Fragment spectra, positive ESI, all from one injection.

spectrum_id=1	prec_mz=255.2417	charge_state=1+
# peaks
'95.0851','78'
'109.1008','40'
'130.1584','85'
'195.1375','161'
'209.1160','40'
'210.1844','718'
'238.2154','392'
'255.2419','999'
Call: Ion formula C15H31N2O+; adduct and structure open. Retention time: 560 s.
Peak formulas, by exact mass: 255.2419: C15H31N2O+ (precursor); 238.2154: C15H28NO+ (loss of NH3); 210.1844: C13H24NO+ (loss of C2H7N); 130.1584: C8H20N+; 109.1008: C8H13+; 95.0851: C7H11+

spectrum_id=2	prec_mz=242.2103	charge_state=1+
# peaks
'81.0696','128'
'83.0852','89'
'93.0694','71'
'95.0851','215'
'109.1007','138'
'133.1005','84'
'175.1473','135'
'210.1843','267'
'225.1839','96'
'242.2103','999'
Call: Ion formula C14H28NO2+; adduct and structure open. Retention time: 560 s.
Peak formulas, by exact mass: 242.2103: C14H28NO2+ (precursor); 225.1839: C14H25O2+ (loss of NH3); 210.1843: C13H24NO+ (loss of CH4O); 175.1473: C13H19+ (loss of CH9NO2); 133.1005: C10H13+; 109.1007: C8H13+; 95.0851: C7H11+; 93.0694: C7H9+; 83.0852: C6H11+; 81.0696: C6H9+

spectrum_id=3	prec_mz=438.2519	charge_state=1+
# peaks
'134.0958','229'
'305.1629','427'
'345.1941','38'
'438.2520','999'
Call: Ion C29H32N3O+, likely [M+H]+ of C29H31N3O; structure open. Retention time: 566 s.
Peak formulas, by exact mass: 438.2520: C29H32N3O+ (precursor); 345.1941: C23H25N2O+ (loss of C6H7N); 305.1629: C20H21N2O+; 134.0958: C9H12N+

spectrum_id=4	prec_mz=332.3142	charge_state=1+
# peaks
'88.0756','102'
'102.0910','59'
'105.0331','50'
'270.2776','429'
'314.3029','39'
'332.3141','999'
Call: Ion C19H42NO3+, likely [M+H]+ of C19H41NO3; structure open. Class: Organonitrogen compounds. Retention time: 566 s.
Possible structures for C19H41NO3 [M+H]+ (probability): CCCCCCCCCCCCCN(CCO)CCOCCO (in silico): 20%; not listed: 80%
Peak formulas, by exact mass: 332.3141: C19H42NO3+ (precursor); 270.2776: C17H36NO+ (loss of C2H6O2); 102.0910: C5H12NO+; 88.0756: C4H10NO+

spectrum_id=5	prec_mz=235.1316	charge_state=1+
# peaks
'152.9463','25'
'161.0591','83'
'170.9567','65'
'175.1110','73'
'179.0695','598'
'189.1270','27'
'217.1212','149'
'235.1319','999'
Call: Ion formula C14H19O3+; adduct and structure open. Retention time: 567 s.
Peak formulas, by exact mass: 235.1319: C14H19O3+ (precursor); 217.1212: C14H17O2+ (loss of H2O); 189.1270: C13H17O+ (loss of CH2O2); 179.0695: C10H11O3+ (loss of C4H8); 175.1110: C12H15O+ (loss of C2H4O2); 161.0591: C10H9O2+ (loss of C4H10O)

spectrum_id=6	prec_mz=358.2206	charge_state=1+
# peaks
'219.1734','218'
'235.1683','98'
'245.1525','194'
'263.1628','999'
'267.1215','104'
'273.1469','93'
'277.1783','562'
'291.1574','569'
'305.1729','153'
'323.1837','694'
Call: Ion C18H32NO6+, likely [M+NH4]+ of C18H28O6; structure open. Retention time: 567 s.
Peak formulas, by exact mass: 323.1837: C18H27O5+ (loss of H2O + NH3); 305.1729: C18H25O4+ (loss of 2 H2O + NH3); 291.1574: C17H23O4+ (loss of CH9NO2); 277.1783: C17H25O3+ (loss of CH7NO3); 273.1469: C17H21O3+ (loss of CH11NO3); 263.1628: C16H23O3+ (loss of C2H9NO3); 245.1525: C16H21O2+; 235.1683: C15H23O2+; 219.1734: C15H23O+

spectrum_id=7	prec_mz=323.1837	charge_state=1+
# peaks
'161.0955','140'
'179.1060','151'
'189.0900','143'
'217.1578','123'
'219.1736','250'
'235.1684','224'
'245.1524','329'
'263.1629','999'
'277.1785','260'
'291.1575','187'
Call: Ion formula C18H27O5+; adduct and structure open. Co-elutes with scan 6, which gives this ion as a fragment: possibly formed in the source. Retention time: 568 s.
Peak formulas, by exact mass: 291.1575: C17H23O4+ (loss of CH4O); 277.1785: C17H25O3+ (loss of CH2O2); 263.1629: C16H23O3+ (loss of C2H4O2); 245.1524: C16H21O2+ (loss of C2H6O3); 235.1684: C15H23O2+ (loss of C3H4O3); 219.1736: C15H23O+; 217.1578: C15H21O+; 189.0900: C12H13O2+; 179.1060: C11H15O2+; 161.0955: C11H13O+

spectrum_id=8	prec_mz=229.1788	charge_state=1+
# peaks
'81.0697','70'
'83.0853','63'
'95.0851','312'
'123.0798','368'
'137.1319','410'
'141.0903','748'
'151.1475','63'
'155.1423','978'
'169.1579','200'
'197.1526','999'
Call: Ion C13H25O3+, likely [M+H]+ of C13H24O3; structure open. Retention time: 572 s.
Peak formulas, by exact mass: 197.1526: C12H21O2+ (loss of CH4O); 169.1579: C11H21O+ (loss of C2H4O2); 155.1423: C10H19O+ (loss of C3H6O2); 151.1475: C11H19+ (loss of C2H6O3); 141.0903: C8H13O2+ (loss of C5H12O); 137.1319: C10H17+ (loss of C3H8O3); 123.0798: C8H11O+; 95.0851: C7H11+; 83.0853: C6H11+; 81.0697: C6H9+

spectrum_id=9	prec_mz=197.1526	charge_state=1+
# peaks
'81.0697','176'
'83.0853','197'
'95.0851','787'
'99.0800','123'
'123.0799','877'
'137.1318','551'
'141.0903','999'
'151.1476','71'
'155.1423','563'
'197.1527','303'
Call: Ion formula C12H21O2+; adduct and structure open. Possibly an in-source product of scan 8. Retention time: 572 s.
Peak formulas, by exact mass: 197.1527: C12H21O2+ (precursor); 155.1423: C10H19O+ (loss of C2H2O); 151.1476: C11H19+ (loss of CH2O2); 141.0903: C8H13O2+ (loss of C4H8); 137.1318: C10H17+ (loss of C2H4O2); 123.0799: C8H11O+ (loss of C4H10O); 99.0800: C6H11O+ (loss of C6H10O); 95.0851: C7H11+; 83.0853: C6H11+; 81.0697: C6H9+

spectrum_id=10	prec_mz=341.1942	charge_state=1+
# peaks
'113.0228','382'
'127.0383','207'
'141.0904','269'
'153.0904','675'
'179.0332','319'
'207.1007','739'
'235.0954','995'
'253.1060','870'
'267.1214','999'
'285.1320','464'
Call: Ion formula C18H29O6+; adduct and structure open. Retention time: 573 s.
Peak formulas, by exact mass: 285.1320: C14H21O6+ (loss of C4H8); 267.1214: C14H19O5+ (loss of C4H10O); 253.1060: C13H17O5+ (loss of C5H12O); 207.1007: C12H15O3+; 179.0332: C9H7O4+; 153.0904: C9H13O2+; 141.0904: C8H13O2+; 127.0383: C6H7O3+; 113.0228: C5H5O3+

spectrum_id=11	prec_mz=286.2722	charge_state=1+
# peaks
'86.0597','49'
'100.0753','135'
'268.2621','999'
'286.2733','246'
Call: Ion C17H36NO2+, likely [M+H]+ of C17H35NO2; structure open. Retention time: 573 s.
Peak formulas, by exact mass: 286.2733: C17H36NO2+ (precursor); 268.2621: C17H34NO+ (loss of H2O); 100.0753: C5H10NO+; 86.0597: C4H8NO+

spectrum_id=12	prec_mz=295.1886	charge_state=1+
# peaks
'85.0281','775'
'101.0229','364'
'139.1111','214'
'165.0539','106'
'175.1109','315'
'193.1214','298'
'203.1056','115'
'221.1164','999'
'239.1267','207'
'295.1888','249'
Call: Ion C17H27O4+, likely [M+H]+ of C17H26O4; structure open. Retention time: 575 s.
Peak formulas, by exact mass: 295.1888: C17H27O4+ (precursor); 239.1267: C13H19O4+ (loss of C4H8); 221.1164: C13H17O3+ (loss of C4H10O); 193.1214: C12H17O2+; 175.1109: C12H15O+; 165.0539: C9H9O3+; 139.1111: C9H15O+; 101.0229: C4H5O3+; 85.0281: C4H5O2+

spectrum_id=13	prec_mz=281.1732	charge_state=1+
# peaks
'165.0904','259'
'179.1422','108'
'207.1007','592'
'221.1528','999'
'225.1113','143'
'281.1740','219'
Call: Ion C16H25O4+, likely [M+H]+ of C16H24O4; structure open. Retention time: 575 s.
Peak formulas, by exact mass: 281.1740: C16H25O4+ (precursor); 225.1113: C12H17O4+ (loss of C4H8); 221.1528: C14H21O2+ (loss of C2H4O2); 207.1007: C12H15O3+ (loss of C4H10O); 179.1422: C12H19O+; 165.0904: C10H13O2+

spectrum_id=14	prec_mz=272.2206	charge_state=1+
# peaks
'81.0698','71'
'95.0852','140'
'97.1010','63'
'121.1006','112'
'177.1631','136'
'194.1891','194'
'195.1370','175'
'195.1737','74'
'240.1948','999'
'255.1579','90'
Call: Ion C15H30NO3+, likely [M+H]+ of C15H29NO3; structure open. Retention time: 577 s.
Peak formulas, by exact mass: 240.1948: C14H26NO2+ (loss of CH4O); 195.1737: C13H23O+ (loss of C2H7NO2); 195.1370: C12H19O2+ (loss of C3H11NO); 194.1891: C13H24N+ (loss of C2H6O3); 177.1631: C13H21+ (loss of C2H9NO3); 121.1006: C9H13+; 97.1010: C7H13+; 95.0852: C7H11+; 81.0698: C6H9+

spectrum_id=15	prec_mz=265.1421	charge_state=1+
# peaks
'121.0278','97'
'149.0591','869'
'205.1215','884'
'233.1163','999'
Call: Ion formula C15H21O4+; adduct and structure open. Retention time: 578 s.
Peak formulas, by exact mass: 233.1163: C14H17O3+ (loss of CH4O); 205.1215: C13H17O2+ (loss of C2H4O2); 149.0591: C9H9O2+; 121.0278: C7H5O2+

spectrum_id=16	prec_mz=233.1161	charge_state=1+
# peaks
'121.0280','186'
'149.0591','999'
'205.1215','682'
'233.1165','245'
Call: Ion formula C14H17O3+; adduct and structure open. Retention time: 578 s.
Peak formulas, by exact mass: 233.1165: C14H17O3+ (precursor); 205.1215: C13H17O2+ (loss of CO); 149.0591: C9H9O2+ (loss of C5H8O); 121.0280: C7H5O2+

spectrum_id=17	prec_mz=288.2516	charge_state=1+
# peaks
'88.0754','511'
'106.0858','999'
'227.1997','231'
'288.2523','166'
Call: Lauryl diethanolamide, CCCCCCCCCCCC(=O)N(CCO)CCO or a close isomer (C16H33NO3, [M+H]+). Class: Fatty Acyls. Retention time: 579 s.
Possible structures for C16H33NO3 [M+H]+ (probability): Lauryl diethanolamide, CCCCCCCCCCCC(=O)N(CCO)CCO: 16%; not listed: 84%
Peak formulas, by exact mass: 288.2523: C16H34NO3+ (precursor); 227.1997: C14H27O2+ (loss of C2H7NO); 106.0858: C4H12NO2+; 88.0754: C4H10NO+

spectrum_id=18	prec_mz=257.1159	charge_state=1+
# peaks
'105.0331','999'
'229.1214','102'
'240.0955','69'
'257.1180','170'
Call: Ion formula C16H17O3+; adduct and structure open. Retention time: 581 s.
Peak formulas, by exact mass: 257.1180: C16H17O3+ (precursor); 229.1214: C15H17O2+ (loss of CO); 105.0331: C7H5O+

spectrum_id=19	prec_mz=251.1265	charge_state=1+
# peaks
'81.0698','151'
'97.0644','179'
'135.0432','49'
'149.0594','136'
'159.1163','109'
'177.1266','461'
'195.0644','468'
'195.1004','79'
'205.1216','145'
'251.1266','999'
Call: Ion C14H19O4+, likely [M+H]+ of C14H18O4; structure open. Retention time: 581 s.
Possible structures for C14H18O4 [M+H]+ (probability): CC1=C(C)C2(C)OC1(C)C1(C)C(=O)OC(=O)C21C: 8%; 3,6-ditert-butylfuro[3,2-b]furan-2,5-dione, CC(C)(C)C1=C2OC(=O)C(C(C)(C)C)=C2OC1=O: 5%; C=CC1(C)COC(=O)C12OC(C(C)CC)=CC2=O: 3%; not listed: 84%
Peak formulas, by exact mass: 251.1266: C14H19O4+ (precursor); 205.1216: C13H17O2+ (loss of CH2O2); 195.1004: C11H15O3+ (loss of C3H4O); 195.0644: C10H11O4+ (loss of C4H8); 177.1266: C12H17O+ (loss of C2H2O3); 159.1163: C12H15+ (loss of C2H4O4); 149.0594: C9H9O2+; 135.0432: C8H7O2+; 97.0644: C6H9O+; 81.0698: C6H9+

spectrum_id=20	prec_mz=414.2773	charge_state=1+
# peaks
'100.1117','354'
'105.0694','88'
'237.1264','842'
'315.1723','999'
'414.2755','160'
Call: Ion C29H36NO+, likely [M+H]+ of C29H35NO; structure open. Retention time: 583 s.
Peak formulas, by exact mass: 414.2755: C29H36NO+ (precursor); 315.1723: C23H23O+ (loss of C6H13N); 237.1264: C17H17O+; 105.0694: C8H9+; 100.1117: C6H14N+

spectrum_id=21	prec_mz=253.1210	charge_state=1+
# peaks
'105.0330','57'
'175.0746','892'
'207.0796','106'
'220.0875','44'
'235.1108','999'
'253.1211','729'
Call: Ion C17H17O2+, likely [M+H]+ of C17H16O2; structure open. Retention time: 586 s.
Peak formulas, by exact mass: 253.1211: C17H17O2+ (precursor); 235.1108: C17H15O+ (loss of H2O); 207.0796: C15H11O+ (loss of C2H6O); 175.0746: C11H11O2+ (loss of C6H6); 105.0330: C7H5O+

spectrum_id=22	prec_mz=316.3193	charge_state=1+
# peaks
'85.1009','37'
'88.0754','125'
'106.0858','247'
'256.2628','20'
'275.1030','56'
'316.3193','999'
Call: Ion formula C19H42NO2+; adduct and structure open. Retention time: 586 s.
Peak formulas, by exact mass: 316.3193: C19H42NO2+ (precursor); 256.2628: C16H34NO+ (loss of C3H8O); 85.1009: C6H13+

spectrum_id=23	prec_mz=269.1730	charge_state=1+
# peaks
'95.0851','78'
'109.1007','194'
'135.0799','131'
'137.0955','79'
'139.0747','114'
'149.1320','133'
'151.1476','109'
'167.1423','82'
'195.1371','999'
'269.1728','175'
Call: Ion C15H25O4+, likely [M+H]+ of C15H24O4; structure open. Retention time: 587 s.
Peak formulas, by exact mass: 269.1728: C15H25O4+ (precursor); 195.1371: C12H19O2+ (loss of C3H6O2); 167.1423: C11H19O+; 151.1476: C11H19+; 149.1320: C11H17+; 139.0747: C8H11O2+; 137.0955: C9H13O+; 135.0799: C9H11O+; 109.1007: C8H13+; 95.0851: C7H11+

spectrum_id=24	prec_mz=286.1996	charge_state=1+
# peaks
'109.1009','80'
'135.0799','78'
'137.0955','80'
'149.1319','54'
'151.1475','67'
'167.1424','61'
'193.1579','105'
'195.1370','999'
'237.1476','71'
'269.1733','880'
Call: Ion formula C15H28NO4+; adduct and structure open. Retention time: 588 s.
Peak formulas, by exact mass: 269.1733: C15H25O4+ (loss of NH3); 237.1476: C14H21O3+ (loss of CH7NO); 195.1370: C12H19O2+ (loss of C3H9NO2); 193.1579: C13H21O+ (loss of C2H7NO3); 167.1424: C11H19O+; 151.1475: C11H19+; 149.1319: C11H17+; 137.0955: C9H13O+; 135.0799: C9H11O+; 109.1009: C8H13+

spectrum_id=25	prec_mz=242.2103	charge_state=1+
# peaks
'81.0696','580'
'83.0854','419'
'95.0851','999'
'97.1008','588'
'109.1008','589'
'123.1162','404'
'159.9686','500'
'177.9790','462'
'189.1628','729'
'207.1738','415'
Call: Ion formula C14H28NO2+; adduct and structure open. Retention time: 588 s.
Peak formulas, by exact mass: 207.1738: C14H23O+ (loss of H2O + NH3); 189.1628: C14H21+ (loss of 2 H2O + NH3); 123.1162: C9H15+; 109.1008: C8H13+; 97.1008: C7H13+; 95.0851: C7H11+; 83.0854: C6H11+; 81.0696: C6H9+

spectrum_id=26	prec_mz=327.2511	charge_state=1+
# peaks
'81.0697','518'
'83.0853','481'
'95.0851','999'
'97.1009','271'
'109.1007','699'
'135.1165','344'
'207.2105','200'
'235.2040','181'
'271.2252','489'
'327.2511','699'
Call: Ion formula C19H35O4+; adduct and structure open. Retention time: 592 s.
Peak formulas, by exact mass: 327.2511: C19H35O4+ (precursor); 271.2252: C16H31O3+ (loss of C3H4O); 235.2040: C16H27O+ (loss of C3H8O3); 207.2105: C15H27+; 135.1165: C10H15+; 109.1007: C8H13+; 97.1009: C7H13+; 95.0851: C7H11+; 83.0853: C6H11+; 81.0697: C6H9+

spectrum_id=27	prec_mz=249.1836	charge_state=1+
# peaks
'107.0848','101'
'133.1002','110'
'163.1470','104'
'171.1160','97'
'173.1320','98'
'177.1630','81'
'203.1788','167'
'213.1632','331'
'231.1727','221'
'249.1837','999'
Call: Ion formula C16H25O2+; adduct and structure open. Retention time: 593 s.
Peak formulas, by exact mass: 249.1837: C16H25O2+ (precursor); 231.1727: C16H23O+ (loss of H2O); 213.1632: C16H21+ (loss of 2 H2O); 203.1788: C15H23+ (loss of CH2O2); 177.1630: C13H21+ (loss of C3H4O2); 173.1320: C13H17+ (loss of C3H8O2); 171.1160: C13H15+ (loss of C3H10O2); 163.1470: C12H19+ (loss of C4H6O2); 133.1002: C10H13+; 107.0848: C8H11+

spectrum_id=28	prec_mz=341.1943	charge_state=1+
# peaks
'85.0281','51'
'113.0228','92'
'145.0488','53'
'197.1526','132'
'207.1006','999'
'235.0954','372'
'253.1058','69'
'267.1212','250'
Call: Ion C18H29O6+, likely [M+H]+ of C18H28O6; structure open. Retention time: 593 s.
Peak formulas, by exact mass: 267.1212: C14H19O5+ (loss of C4H10O); 253.1058: C13H17O5+ (loss of C5H12O); 207.1006: C12H15O3+; 197.1526: C12H21O2+; 145.0488: C6H9O4+; 113.0228: C5H5O3+; 85.0281: C4H5O2+

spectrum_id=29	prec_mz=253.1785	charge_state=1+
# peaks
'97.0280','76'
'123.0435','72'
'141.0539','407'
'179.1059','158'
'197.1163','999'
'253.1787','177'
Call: Ion C15H25O3+, likely [M+H]+ of C15H24O3; structure open. Retention time: 594 s.
Possible structures for C15H24O3 [M+H]+ (probability): 5,7-ditert-butyl-8-oxabicyclo[3.2.1]octane-3,6-dione, CC(C)(C)C1C(=O)C2(C(C)(C)C)CC(=O)CC1O2: 9%; CC(C)(C)CC(=O)C=CC=CC(=O)OC(C)(C)C (in silico): 4%; not listed: 87%
Peak formulas, by exact mass: 253.1787: C15H25O3+ (precursor); 197.1163: C11H17O3+ (loss of C4H8); 179.1059: C11H15O2+ (loss of C4H10O); 141.0539: C7H9O3+; 123.0435: C7H7O2+; 97.0280: C5H5O2+

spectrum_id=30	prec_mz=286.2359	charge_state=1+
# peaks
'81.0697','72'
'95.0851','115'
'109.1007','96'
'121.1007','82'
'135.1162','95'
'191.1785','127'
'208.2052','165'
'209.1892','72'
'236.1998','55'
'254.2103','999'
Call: Ion C16H32NO3+, likely [M+H]+ of C16H31NO3; structure open. Retention time: 597 s.
Peak formulas, by exact mass: 254.2103: C15H28NO2+ (loss of CH4O); 236.1998: C15H26NO+ (loss of CH6O2); 209.1892: C14H25O+ (loss of C2H7NO2); 208.2052: C14H26N+ (loss of C2H6O3); 191.1785: C14H23+ (loss of C2H9NO3); 135.1162: C10H15+; 121.1007: C9H13+; 109.1007: C8H13+; 95.0851: C7H11+; 81.0697: C6H9+

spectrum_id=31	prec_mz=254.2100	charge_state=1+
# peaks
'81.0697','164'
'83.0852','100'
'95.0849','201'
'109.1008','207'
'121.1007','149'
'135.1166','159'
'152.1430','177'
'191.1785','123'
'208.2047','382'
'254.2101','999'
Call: Ion formula C15H28NO2+; adduct and structure open. Retention time: 598 s.
Peak formulas, by exact mass: 254.2101: C15H28NO2+ (precursor); 208.2047: C14H26N+ (loss of CH2O2); 191.1785: C14H23+ (loss of CH5NO2); 152.1430: C10H18N+; 135.1166: C10H15+; 121.1007: C9H13+; 109.1008: C8H13+; 95.0849: C7H11+; 83.0852: C6H11+; 81.0697: C6H9+

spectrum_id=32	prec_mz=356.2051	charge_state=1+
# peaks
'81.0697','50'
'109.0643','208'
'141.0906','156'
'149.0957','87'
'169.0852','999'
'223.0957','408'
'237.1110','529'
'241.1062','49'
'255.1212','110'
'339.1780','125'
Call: Ion C18H30NO6+, likely [M+NH4]+ of C18H26O6; structure open. Retention time: 599 s.
Peak formulas, by exact mass: 339.1780: C18H27O6+ (loss of NH3); 255.1212: C13H19O5+; 241.1062: C12H17O5+; 237.1110: C13H17O4+; 223.0957: C12H15O4+; 169.0852: C9H13O3+; 149.0957: C10H13O+; 141.0906: C8H13O2+; 109.0643: C7H9O+; 81.0697: C6H9+

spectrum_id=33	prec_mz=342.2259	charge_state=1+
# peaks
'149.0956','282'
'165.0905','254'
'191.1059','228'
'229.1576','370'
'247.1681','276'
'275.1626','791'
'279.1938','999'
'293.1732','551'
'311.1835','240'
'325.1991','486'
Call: Ion C18H32NO5+, likely [M+NH4]+ of C18H28O5; structure open. Retention time: 599 s.
Peak formulas, by exact mass: 325.1991: C18H29O5+ (loss of NH3); 311.1835: C17H27O5+ (loss of CH5N); 293.1732: C17H25O4+ (loss of CH7NO); 279.1938: C17H27O3+ (loss of CH5NO2); 275.1626: C17H23O3+ (loss of CH9NO2); 247.1681: C16H23O2+ (loss of C2H9NO3); 229.1576: C16H21O+; 165.0905: C10H13O2+; 149.0956: C10H13O+

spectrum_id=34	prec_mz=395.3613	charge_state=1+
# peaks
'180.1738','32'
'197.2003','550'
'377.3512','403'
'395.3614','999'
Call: Ion formula probably C24H47N2O2+. Retention time: 600 s.
Peak formulas, by exact mass: 395.3614: C24H47N2O2+ (precursor); 377.3512: C24H45N2O+ (loss of H2O); 197.2003: C12H25N2+; 180.1738: C12H22N+

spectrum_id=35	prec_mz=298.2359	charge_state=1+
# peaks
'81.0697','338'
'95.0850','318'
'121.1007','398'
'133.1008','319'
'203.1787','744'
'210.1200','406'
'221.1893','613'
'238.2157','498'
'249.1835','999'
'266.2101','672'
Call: Ion formula C17H32NO3+; adduct and structure open. Retention time: 600 s.
Peak formulas, by exact mass: 266.2101: C16H28NO2+ (loss of CH4O); 249.1835: C16H25O2+ (loss of CH7NO); 238.2157: C15H28NO+ (loss of C2H4O2); 221.1893: C15H25O+ (loss of C2H7NO2); 203.1787: C15H23+ (loss of C2H9NO3); 133.1008: C10H13+; 121.1007: C9H13+; 95.0850: C7H11+; 81.0697: C6H9+

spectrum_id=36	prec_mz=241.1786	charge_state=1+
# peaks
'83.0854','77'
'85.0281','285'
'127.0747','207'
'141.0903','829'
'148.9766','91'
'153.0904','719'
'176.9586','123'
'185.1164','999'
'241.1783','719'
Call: Ion C14H25O3+, likely [M+H]+ of C14H24O3; structure open. Retention time: 601 s.
Peak formulas, by exact mass: 241.1783: C14H25O3+ (precursor); 185.1164: C10H17O3+ (loss of C4H8); 153.0904: C9H13O2+ (loss of C5H12O); 141.0903: C8H13O2+; 127.0747: C7H11O2+; 85.0281: C4H5O2+; 83.0854: C6H11+

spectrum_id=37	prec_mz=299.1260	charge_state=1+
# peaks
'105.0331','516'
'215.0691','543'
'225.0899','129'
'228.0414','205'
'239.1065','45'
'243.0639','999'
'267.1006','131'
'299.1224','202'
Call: Ion formula C18H19O4+; adduct and structure open. Retention time: 603 s.
Peak formulas, by exact mass: 267.1006: C17H15O3+ (loss of CH4O); 243.0639: C14H11O4+ (loss of C4H8); 239.1065: C16H15O2+ (loss of C2H4O2); 228.0414: C13H8O4+•; 225.0899: C15H13O2+ (loss of C3H6O2); 215.0691: C13H11O3+ (loss of C5H8O); 105.0331: C7H5O+

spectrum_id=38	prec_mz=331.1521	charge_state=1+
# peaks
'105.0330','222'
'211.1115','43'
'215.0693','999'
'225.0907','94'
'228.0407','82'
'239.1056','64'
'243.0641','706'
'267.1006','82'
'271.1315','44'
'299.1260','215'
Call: Ion formula C19H23O5+; adduct and structure open. Retention time: 603 s.
Peak formulas, by exact mass: 299.1260: C18H19O4+ (loss of CH4O); 271.1315: C17H19O3+ (loss of C2H4O2); 267.1006: C17H15O3+ (loss of C2H8O2); 243.0641: C14H11O4+ (loss of C5H12O); 239.1056: C16H15O2+ (loss of C3H8O3); 225.0907: C15H13O2+; 215.0693: C13H11O3+; 211.1115: C15H15O+; 105.0330: C7H5O+

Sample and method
Source given for the study: environmental samples
MS platform: Q Exactive
Preparation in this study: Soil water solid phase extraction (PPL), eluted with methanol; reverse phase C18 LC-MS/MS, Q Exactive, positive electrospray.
Sample metadata: material: soil dissolved organic matter; extract: solid phase extraction (PPL), methanol; method: C18 reverse phase, positive mode, Q Exactive; setting: Amazon rain-forest soil
Study: Soil DOM
